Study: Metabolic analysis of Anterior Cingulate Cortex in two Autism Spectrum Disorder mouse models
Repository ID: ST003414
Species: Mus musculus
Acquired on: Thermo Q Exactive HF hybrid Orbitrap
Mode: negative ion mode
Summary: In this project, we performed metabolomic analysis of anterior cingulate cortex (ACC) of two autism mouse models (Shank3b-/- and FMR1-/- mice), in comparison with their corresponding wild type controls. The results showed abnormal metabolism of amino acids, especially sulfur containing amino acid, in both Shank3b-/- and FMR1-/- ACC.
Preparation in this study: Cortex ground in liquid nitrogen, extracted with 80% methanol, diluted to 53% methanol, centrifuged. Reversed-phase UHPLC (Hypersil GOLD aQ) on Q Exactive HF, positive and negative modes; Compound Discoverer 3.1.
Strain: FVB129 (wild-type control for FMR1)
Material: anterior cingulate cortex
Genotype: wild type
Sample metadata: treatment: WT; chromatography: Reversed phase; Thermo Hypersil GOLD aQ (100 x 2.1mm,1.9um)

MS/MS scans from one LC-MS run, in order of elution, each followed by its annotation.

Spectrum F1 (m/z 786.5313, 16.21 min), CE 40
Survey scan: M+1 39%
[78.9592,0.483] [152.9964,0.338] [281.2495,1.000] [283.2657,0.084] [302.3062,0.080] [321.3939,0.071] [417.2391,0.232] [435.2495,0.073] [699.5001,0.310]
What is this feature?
PS 18:1_18:1, C42H78NO10P, [M-H]-; phosphatidylserine by its class-specific fragments.
Assigned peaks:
- m/z 78.9592 O3P-
- m/z 152.9964 C3H6O5P-
- m/z 281.2495 C18H33O2-
- m/z 283.2657 C18H35O2-
- m/z 699.5001 C39H72O8P- loss of C3H5NO2

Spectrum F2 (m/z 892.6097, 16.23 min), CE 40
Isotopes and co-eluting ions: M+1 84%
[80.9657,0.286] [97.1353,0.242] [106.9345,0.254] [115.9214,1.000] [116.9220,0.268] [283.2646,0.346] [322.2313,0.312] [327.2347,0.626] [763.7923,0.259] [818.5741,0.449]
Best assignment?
Lipid: PC 18:0_22:6 (C48H84NO8P, [M+CH3COO]-).
Assigned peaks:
- m/z 283.2646 C18H35O2-
- m/z 327.2347 C22H31O2-
- m/z 818.5741 C47H81NO8P- loss of C3H6O2

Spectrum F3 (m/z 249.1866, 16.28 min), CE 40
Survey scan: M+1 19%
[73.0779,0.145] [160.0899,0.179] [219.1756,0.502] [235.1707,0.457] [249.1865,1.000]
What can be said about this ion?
Ion C16H25O2-, likely [M-H]- of C16H26O2; structure open.
Assigned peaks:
- m/z 160.0899 C11H12O-•
- m/z 219.1756 C15H23O- loss of CH2O
- m/z 235.1707 C15H23O2- loss of CH2
- m/z 249.1865 precursor
Chance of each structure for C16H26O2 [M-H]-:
- 2,6-ditert-butyl-4-(methoxymethyl)phenol, COCc1cc(C(C)(C)C)c(O)c(C(C)(C)C)c1, p=0.28
- 4-(methoxymethyl)-2,6-bis(2-methylpropyl)phenol, COCc1cc(CC(C)C)c(O)c(CC(C)C)c1, p=0.06
- Cc1cc(C(C)(C)CC(C)(C)C)cc(CO)c1O, p=0.06
- 2,6-di(butan-2-yl)-4-(methoxymethyl)phenol, CCC(C)c1cc(COC)cc(C(C)CC)c1O, p=0.04
- none of these, p=0.56

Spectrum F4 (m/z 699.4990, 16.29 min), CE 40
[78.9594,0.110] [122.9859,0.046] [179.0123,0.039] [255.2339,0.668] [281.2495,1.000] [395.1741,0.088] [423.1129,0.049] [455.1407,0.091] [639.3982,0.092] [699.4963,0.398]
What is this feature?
Ion C39H72O8P-, likely [M-H]- of C39H73O8P; structure open.
Assigned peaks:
- m/z 78.9594 O3P-
- m/z 122.9859 C2H4O4P-
- m/z 255.2339 C16H31O2-
- m/z 281.2495 C18H33O2-
- m/z 699.4963 precursor

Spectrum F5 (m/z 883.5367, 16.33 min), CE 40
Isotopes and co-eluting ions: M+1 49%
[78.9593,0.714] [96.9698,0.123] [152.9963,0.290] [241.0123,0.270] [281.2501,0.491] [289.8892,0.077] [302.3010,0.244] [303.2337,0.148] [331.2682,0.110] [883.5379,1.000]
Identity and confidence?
PI 18:1_20:4, C47H81O13P, [M-H]-; phosphatidylinositol by its class-specific fragments.
Assigned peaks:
- m/z 78.9593 O3P-
- m/z 96.9698 H2O4P-
- m/z 152.9963 C3H6O5P-
- m/z 241.0123 C6H10O8P-
- m/z 281.2501 C18H33O2-
- m/z 303.2337 C20H31O2-
- m/z 883.5379 precursor

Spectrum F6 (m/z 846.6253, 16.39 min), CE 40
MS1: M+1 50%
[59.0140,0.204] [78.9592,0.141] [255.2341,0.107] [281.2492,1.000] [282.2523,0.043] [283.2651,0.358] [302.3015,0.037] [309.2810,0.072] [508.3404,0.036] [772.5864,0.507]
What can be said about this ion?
PC 18:0_18:1, C44H86NO8P, [M+CH3COO]-; phosphatidylcholine by its class-specific fragments.
Assigned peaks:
- m/z 59.0140 C2H3O2-
- m/z 78.9592 O3P-
- m/z 255.2341 C16H31O2-
- m/z 281.2492 C18H33O2-
- m/z 283.2651 C18H35O2-
- m/z 309.2810 C20H37O2-
- m/z 772.5864 C43H83NO8P- loss of C3H6O2

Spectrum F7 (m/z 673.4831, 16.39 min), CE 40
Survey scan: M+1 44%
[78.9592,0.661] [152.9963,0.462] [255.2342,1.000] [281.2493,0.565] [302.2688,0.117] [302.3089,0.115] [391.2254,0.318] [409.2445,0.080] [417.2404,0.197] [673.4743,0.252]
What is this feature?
[M-H]- of PA 16:0_18:1, C37H71O8P (rule-based lipid annotation).
Assigned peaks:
- m/z 78.9592 O3P-
- m/z 152.9963 C3H6O5P-
- m/z 255.2342 C16H31O2-
- m/z 281.2493 C18H33O2-
- m/z 391.2254 C19H36O6P-

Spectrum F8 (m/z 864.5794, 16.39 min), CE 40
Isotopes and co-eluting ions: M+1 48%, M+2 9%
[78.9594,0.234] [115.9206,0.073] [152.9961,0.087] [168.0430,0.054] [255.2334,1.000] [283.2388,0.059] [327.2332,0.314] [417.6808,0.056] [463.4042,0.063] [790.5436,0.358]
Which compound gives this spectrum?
phosphatidylcholine; PC 16:0_22:6; C46H80NO8P; [M+CH3COO]-.
Assigned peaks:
- m/z 78.9594 O3P-
- m/z 152.9961 C3H6O5P-
- m/z 168.0430 C4H11NO4P-
- m/z 255.2334 C16H31O2-
- m/z 327.2332 C22H31O2-
- m/z 790.5436 C45H77NO8P- loss of C3H6O2

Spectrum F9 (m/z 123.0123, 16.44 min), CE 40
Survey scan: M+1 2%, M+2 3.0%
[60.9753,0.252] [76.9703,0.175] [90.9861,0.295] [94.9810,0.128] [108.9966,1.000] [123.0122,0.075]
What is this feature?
Best ion formula, uncertain: C3H7O3S-.
Assigned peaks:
- m/z 60.9753 CHOS- loss of C2H6O2
- m/z 76.9703 CHO2S- loss of C2H6O
- m/z 90.9861 C2H3O2S- loss of CH4O
- m/z 94.9810 CH3O3S- loss of C2H4
- m/z 108.9966 C2H5O3S- loss of CH2
- m/z 123.0122 precursor

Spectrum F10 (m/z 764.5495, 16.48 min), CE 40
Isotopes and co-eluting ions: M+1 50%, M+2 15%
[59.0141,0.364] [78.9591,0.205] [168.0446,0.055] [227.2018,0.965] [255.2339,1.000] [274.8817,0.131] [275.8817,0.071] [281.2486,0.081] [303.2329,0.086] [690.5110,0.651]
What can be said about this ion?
Head-group and chain ions give phosphatidylcholine: PC 14:0_16:0, C38H76NO8P, [M+CH3COO]-. The spectrum gives chain length, not branching or attachment site.
Assigned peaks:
- m/z 59.0141 C2H3O2-
- m/z 78.9591 O3P-
- m/z 227.2018 C14H27O2-
- m/z 255.2339 C16H31O2-
- m/z 281.2486 C18H33O2-
- m/z 303.2329 C20H31O2-
- m/z 690.5110 C37H73NO8P- loss of C3H6O2

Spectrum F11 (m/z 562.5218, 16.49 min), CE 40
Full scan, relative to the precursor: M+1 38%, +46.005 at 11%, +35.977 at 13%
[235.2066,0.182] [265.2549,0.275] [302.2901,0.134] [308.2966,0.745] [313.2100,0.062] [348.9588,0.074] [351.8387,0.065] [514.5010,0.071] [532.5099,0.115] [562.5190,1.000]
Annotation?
Ion C36H68NO3-, likely [M-H]- of C36H69NO3; structure open.
Assigned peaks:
- m/z 235.2066 C16H27O-
- m/z 265.2549 C18H33O-
- m/z 308.2966 C20H38NO-
- m/z 514.5010 C35H64NO- loss of CH4O2
- m/z 532.5099 C35H66NO2- loss of CH2O
- m/z 562.5190 precursor

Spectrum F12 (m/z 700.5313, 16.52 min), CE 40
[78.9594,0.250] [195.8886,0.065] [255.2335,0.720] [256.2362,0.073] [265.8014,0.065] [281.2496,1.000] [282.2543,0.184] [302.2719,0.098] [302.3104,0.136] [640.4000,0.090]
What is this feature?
Ion C39H75NO7P-, likely [M-H]- of C39H76NO7P; structure open. Likely class: Glycerophospholipids.
Assigned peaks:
- m/z 78.9594 O3P-
- m/z 255.2335 C16H31O2-
- m/z 281.2496 C18H33O2-
- m/z 302.2719 C17H36NO3-

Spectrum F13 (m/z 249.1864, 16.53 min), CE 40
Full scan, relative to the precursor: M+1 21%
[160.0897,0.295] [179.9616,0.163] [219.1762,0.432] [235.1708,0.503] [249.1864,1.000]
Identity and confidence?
Ion C16H25O2-, likely [M-H]- of C16H26O2; structure open.
Assigned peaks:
- m/z 160.0897 C11H12O-•
- m/z 219.1762 C15H23O- loss of CH2O
- m/z 235.1708 C15H23O2- loss of CH2
- m/z 249.1864 precursor
Chance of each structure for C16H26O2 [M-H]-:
- 2,6-ditert-butyl-4-(methoxymethyl)phenol, COCc1cc(C(C)(C)C)c(O)c(C(C)(C)C)c1, p=0.28
- 4-(methoxymethyl)-2,6-bis(2-methylpropyl)phenol, COCc1cc(CC(C)C)c(O)c(CC(C)C)c1, p=0.06
- Cc1cc(C(C)(C)CC(C)(C)C)cc(CO)c1O, p=0.06
- 2,6-di(butan-2-yl)-4-(methoxymethyl)phenol, CCC(C)c1cc(COC)cc(C(C)CC)c1O, p=0.04
- none of these, p=0.56

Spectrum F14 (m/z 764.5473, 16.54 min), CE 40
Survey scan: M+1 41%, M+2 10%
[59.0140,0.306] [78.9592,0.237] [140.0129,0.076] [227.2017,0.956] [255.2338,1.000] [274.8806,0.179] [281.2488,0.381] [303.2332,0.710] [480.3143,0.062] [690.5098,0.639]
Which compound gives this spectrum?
[M+CH3COO]- of PC 14:0_16:0, C38H76NO8P (rule-based lipid annotation). Branching and the place of the chain on the backbone are not determined.
Assigned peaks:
- m/z 59.0140 C2H3O2-
- m/z 78.9592 O3P-
- m/z 140.0129 C2H7NO4P-
- m/z 227.2017 C14H27O2-
- m/z 255.2338 C16H31O2-
- m/z 281.2488 C18H33O2-
- m/z 303.2332 C20H31O2-
- m/z 690.5098 C37H73NO8P- loss of C3H6O2

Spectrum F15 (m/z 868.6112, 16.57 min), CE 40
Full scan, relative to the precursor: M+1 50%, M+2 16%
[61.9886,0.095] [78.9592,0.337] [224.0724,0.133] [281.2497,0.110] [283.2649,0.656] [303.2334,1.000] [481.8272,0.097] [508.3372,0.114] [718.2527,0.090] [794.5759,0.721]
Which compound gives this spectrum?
PC 18:0_20:4, C46H84NO8P, [M+CH3COO]-; phosphatidylcholine by its class-specific fragments.
Assigned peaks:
- m/z 78.9592 O3P-
- m/z 224.0724 C14H10NO2-
- m/z 281.2497 C18H33O2-
- m/z 283.2649 C18H35O2-
- m/z 303.2334 C20H31O2-

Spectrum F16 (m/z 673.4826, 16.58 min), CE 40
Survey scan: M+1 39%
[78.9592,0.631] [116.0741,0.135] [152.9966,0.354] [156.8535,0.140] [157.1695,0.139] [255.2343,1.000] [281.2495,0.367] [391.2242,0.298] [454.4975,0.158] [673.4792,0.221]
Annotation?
Level 3: PA 16:0_18:1 | C37H71O8P | [M-H]-.
Assigned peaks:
- m/z 78.9592 O3P-
- m/z 152.9966 C3H6O5P-
- m/z 255.2343 C16H31O2-
- m/z 281.2495 C18H33O2-
- m/z 673.4792 precursor

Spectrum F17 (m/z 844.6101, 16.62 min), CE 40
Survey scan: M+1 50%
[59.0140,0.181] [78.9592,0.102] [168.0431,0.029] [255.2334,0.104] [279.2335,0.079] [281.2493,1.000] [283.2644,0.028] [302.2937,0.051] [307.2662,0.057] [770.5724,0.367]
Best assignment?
Head-group and chain ions give phosphatidylcholine: PC 18:1_18:1, C44H84NO8P, [M+CH3COO]-.
Assigned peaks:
- m/z 59.0140 C2H3O2-
- m/z 78.9592 O3P-
- m/z 255.2334 C16H31O2-
- m/z 279.2335 C18H31O2-
- m/z 281.2493 C18H33O2-
- m/z 770.5724 C43H81NO8P- loss of C3H6O2

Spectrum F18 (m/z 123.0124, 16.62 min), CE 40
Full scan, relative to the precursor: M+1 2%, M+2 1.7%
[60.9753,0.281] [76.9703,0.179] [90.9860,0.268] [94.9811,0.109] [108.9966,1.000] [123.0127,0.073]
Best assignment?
Best ion formula, uncertain: C3H7O3S-.
Assigned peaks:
- m/z 60.9753 CHOS- loss of C2H6O2
- m/z 76.9703 CHO2S- loss of C2H6O
- m/z 90.9860 C2H3O2S- loss of CH4O
- m/z 94.9811 CH3O3S- loss of C2H4
- m/z 108.9966 C2H5O3S- loss of CH2
- m/z 123.0127 precursor

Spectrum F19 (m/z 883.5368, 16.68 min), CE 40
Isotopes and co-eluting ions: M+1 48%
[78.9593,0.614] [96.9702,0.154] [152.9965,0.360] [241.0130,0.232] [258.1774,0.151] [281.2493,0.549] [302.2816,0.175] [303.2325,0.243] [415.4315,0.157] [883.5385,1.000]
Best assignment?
[M-H]- of PI 18:1_20:4, C47H81O13P (rule-based lipid annotation).
Assigned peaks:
- m/z 78.9593 O3P-
- m/z 96.9702 H2O4P-
- m/z 152.9965 C3H6O5P-
- m/z 241.0130 C6H10O8P-
- m/z 281.2493 C18H33O2-
- m/z 415.4315 C30H55-
- m/z 883.5385 precursor

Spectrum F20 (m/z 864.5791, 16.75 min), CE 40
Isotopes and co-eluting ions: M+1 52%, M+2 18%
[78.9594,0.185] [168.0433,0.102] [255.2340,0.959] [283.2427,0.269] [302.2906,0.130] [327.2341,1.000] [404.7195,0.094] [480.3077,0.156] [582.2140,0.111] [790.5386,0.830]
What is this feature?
phosphatidylcholine; PC 16:0_22:6; C46H80NO8P; [M+CH3COO]-. Double-bond positions are not determined.
Assigned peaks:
- m/z 78.9594 O3P-
- m/z 168.0433 C4H11NO4P-
- m/z 255.2340 C16H31O2-
- m/z 327.2341 C22H31O2-

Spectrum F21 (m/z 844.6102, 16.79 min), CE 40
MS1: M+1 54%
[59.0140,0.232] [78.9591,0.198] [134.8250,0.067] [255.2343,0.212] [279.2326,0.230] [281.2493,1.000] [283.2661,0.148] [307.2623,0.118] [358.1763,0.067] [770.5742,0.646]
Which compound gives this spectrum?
[M+CH3COO]- of PC 18:1_18:1, C44H84NO8P (rule-based lipid annotation).
Assigned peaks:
- m/z 59.0140 C2H3O2-
- m/z 78.9591 O3P-
- m/z 255.2343 C16H31O2-
- m/z 281.2493 C18H33O2-
- m/z 770.5742 C43H81NO8P- loss of C3H6O2
